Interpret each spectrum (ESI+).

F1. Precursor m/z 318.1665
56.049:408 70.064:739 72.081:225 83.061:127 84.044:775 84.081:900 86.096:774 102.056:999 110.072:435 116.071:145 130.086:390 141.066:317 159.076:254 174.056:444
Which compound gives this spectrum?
C13H24N3O6+; most likely C13H23N3O6 as [M+H]+. No structure assigned. Retention time: 343 s.
Peak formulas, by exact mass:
- 56.049 C3H6N+
- 70.064 C4H8N+
- 72.081 C4H10N+
- 83.061 C4H7N2+
- 84.044 C4H6NO+
- 84.081 C5H10N+
- 86.096 C5H12N+
- 102.056 C4H8NO2+
- 110.072 C5H8N3+
- 116.071 C5H10NO2+
- 130.086 C6H12NO2+
- 141.066 C6H9N2O2+
- 159.076 C6H11N2O3+
- 174.056 C10H8NO2+

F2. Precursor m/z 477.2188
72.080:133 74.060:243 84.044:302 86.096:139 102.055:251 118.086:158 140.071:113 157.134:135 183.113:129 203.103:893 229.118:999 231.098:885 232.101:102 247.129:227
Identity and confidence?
C19H33N4O10+; most likely C19H32N4O10 as [M+H]+. No structure assigned. Retention time: 343 s.
Peak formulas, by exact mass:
- 72.080 C4H10N+
- 74.060 C3H8NO+
- 84.044 C4H6NO+
- 86.096 C5H12N+
- 102.055 C4H8NO2+
- 118.086 C5H12NO2+
- 140.071 C7H10NO2+
- 157.134 C8H17N2O+
- 183.113 C9H15N2O2+
- 203.103 C8H15N2O4+
- 229.118 C10H17N2O4+
- 231.098 C9H15N2O5+
- 247.129 C10H19N2O5+
Chance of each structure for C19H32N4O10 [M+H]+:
- CC(C)C(NC(=O)C(CCC(=O)O)NC(=O)C(CCC(=O)O)NC(=O)C(N)C(C)O)C(=O)O (in silico): 16%
- something else: 84%

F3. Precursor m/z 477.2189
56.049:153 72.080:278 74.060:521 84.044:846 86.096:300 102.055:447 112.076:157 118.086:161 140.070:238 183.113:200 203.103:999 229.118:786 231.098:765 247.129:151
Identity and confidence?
C19H33N4O10+; most likely C19H32N4O10 as [M+H]+. No structure assigned. Retention time: 342 s.
Peak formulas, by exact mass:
- 56.049 C3H6N+
- 72.080 C4H10N+
- 74.060 C3H8NO+
- 84.044 C4H6NO+
- 86.096 C5H12N+
- 102.055 C4H8NO2+
- 112.076 C6H10NO+
- 118.086 C5H12NO2+
- 140.070 C7H10NO2+
- 183.113 C9H15N2O2+
- 203.103 C8H15N2O4+
- 229.118 C10H17N2O4+
- 231.098 C9H15N2O5+
- 247.129 C10H19N2O5+
Chance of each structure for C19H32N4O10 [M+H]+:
- CC(C)C(NC(=O)C(CCC(=O)O)NC(=O)C(CCC(=O)O)NC(=O)C(N)C(C)O)C(=O)O (in silico): 16%
- something else: 84%

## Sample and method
Sample origin: Pseudomonas aeruginosa
Mass spectrometer: timsTOF Pro
Method: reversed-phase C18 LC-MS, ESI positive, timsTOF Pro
Material: bacterial cell pellet
Time: grown to OD600 about 2
Extract: methanol
Strain: isolate F2030
Medium: LB medium
Study: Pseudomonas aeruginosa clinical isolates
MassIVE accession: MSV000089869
